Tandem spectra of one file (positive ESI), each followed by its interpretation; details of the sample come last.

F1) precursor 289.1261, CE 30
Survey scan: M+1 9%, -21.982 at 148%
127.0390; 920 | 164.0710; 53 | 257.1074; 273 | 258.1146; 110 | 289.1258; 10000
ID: Likely formula C11H22O7 ([M+Na]+, ion C11H22NaO7+). Another ion of the same compound would help confirm this. tR 4.9 min.
Peak formulas, by exact mass: 289.1258 C11H22NaO7+ precursor; 127.0390 C6H7O3+

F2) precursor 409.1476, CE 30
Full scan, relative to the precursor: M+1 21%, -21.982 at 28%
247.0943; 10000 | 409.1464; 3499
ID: The ion is C18H26NaO9+. tR 4.9 min.
Peak formulas, by exact mass: 409.1464 C18H26NaO9+ precursor; 247.0943 C12H16NaO4+

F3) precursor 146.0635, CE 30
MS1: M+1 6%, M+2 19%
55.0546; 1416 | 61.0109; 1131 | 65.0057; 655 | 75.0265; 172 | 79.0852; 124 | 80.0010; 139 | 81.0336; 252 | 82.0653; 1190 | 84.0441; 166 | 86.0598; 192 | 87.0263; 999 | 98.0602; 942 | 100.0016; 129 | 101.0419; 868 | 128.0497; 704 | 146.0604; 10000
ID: No annotation. tR 4.9 min.

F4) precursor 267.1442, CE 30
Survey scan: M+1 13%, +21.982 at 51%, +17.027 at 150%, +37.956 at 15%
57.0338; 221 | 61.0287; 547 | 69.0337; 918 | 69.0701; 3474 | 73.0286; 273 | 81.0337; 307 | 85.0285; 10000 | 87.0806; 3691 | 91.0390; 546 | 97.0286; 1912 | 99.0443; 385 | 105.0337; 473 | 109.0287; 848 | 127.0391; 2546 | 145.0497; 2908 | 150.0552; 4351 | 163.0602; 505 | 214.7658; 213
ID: Likely formula C11H22O7 ([M+H]+, ion C11H23O7+). tR 4.9 min.
Peak formulas, by exact mass: 163.0602 C6H11O5+; 145.0497 C6H9O4+; 127.0391 C6H7O3+; 109.0287 C6H5O2+; 105.0337 C7H5O+; 97.0286 C5H5O2+; 91.0390 C3H7O3+; 87.0806 C5H11O+; 85.0285 C4H5O2+; 69.0701 C5H9+; 69.0337 C4H5O+; 61.0287 C2H5O2+

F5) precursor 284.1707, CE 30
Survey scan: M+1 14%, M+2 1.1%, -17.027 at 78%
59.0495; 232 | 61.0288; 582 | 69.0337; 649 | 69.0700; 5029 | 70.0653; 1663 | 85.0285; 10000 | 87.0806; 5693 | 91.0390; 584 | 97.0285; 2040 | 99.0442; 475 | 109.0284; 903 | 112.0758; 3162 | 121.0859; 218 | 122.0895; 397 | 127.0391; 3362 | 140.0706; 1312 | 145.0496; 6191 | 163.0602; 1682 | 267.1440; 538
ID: The ion is C11H26NO7+. tR 4.9 min.
Peak formulas, by exact mass: 267.1440 C11H23O7+ (loss of NH3); 145.0496 C6H9O4+; 127.0391 C6H7O3+; 109.0284 C6H5O2+; 99.0442 C5H7O2+; 97.0285 C5H5O2+; 91.0390 C3H7O3+; 87.0806 C5H11O+; 85.0285 C4H5O2+; 69.0700 C5H9+; 69.0337 C4H5O+; 61.0288 C2H5O2+

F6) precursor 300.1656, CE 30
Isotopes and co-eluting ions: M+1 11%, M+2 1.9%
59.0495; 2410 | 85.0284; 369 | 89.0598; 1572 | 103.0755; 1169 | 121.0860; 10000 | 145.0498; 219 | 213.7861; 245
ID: The ion is C11H26NO8+. tR 4.9 min.
Peak formulas, by exact mass: 121.0860 C5H13O3+; 103.0755 C5H11O2+; 89.0598 C4H9O2+; 59.0495 C3H7O+

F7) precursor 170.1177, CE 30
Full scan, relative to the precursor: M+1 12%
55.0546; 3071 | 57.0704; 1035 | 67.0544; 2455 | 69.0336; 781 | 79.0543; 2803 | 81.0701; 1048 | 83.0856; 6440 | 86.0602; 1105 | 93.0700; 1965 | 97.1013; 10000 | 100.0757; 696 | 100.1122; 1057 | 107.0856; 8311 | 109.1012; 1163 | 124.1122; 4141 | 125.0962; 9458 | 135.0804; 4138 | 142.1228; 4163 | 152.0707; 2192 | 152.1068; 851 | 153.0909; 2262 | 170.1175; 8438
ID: The ion is C9H16NO2+. tR 4.9 min.
Peak formulas, by exact mass: 170.1175 C9H16NO2+ precursor; 153.0909 C9H13O2+ (loss of NH3); 152.1068 C9H14NO+ (loss of H2O); 142.1228 C8H16NO+ (loss of CO); 135.0804 C9H11O+ (loss of H2O + NH3); 125.0962 C8H13O+ (loss of CH3NO); 124.1122 C8H14N+ (loss of CH2O2); 109.1012 C8H13+ (loss of CH3NO2); 107.0856 C8H11+ (loss of CH5NO2); 100.1122 C6H14N+ (loss of C3H2O2); 100.0757 C5H10NO+ (loss of C4H6O); 97.1013 C7H13+ (loss of C2H3NO2); 93.0700 C7H9+ (loss of C2H7NO2); 86.0602 C4H8NO+ (loss of C5H8O); 83.0856 C6H11+ (loss of C3H5NO2); 81.0701 C6H9+ (loss of C3H7NO2); 79.0543 C6H7+ (loss of C3H9NO2); 69.0336 C4H5O+; 67.0544 C5H7+; 57.0704 C4H9+; 55.0546 C4H7+

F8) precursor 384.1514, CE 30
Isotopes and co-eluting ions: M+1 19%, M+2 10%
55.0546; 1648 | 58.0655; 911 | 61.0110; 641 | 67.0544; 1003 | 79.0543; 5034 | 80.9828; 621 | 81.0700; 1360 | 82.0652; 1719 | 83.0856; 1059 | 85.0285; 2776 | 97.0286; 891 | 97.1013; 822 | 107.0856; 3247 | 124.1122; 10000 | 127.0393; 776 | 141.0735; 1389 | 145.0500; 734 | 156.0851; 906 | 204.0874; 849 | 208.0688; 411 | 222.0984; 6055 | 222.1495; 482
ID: Likely formula C15H29NO6S2 ([M+H]+, ion C15H30NO6S2+). tR 4.9 min.
Peak formulas, by exact mass: 222.1495 C13H20NO2+; 222.0984 C9H20NOS2+; 204.0874 C9H18NS2+; 156.0851 C8H14NS+; 145.0500 C6H9O4+; 141.0735 C8H13S+; 127.0393 C6H7O3+; 124.1122 C8H14N+; 107.0856 C8H11+; 97.1013 C7H13+; 97.0286 C5H5O2+; 85.0285 C4H5O2+; 83.0856 C6H11+; 82.0652 C5H8N+; 81.0700 C6H9+; 79.0543 C6H7+; 67.0544 C5H7+; 61.0110 C2H5S+; 58.0655 C3H8N+; 55.0546 C4H7+
Candidates for C15H29NO6S2 [M+H]+, with the chance of each: CSCCCCCCCC(=NO)SC1OC(CO)C(O)C(O)C1O: 0.50; none of these: 0.50

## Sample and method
Organism: Arabidopsis thaliana
Acquired on: Thermo Q Exactive HF hybrid Orbitrap
Method: HILIC amide, positive mode
Material: plant tissue
Title: Arabidopsis Nit1 knockout metabolomics
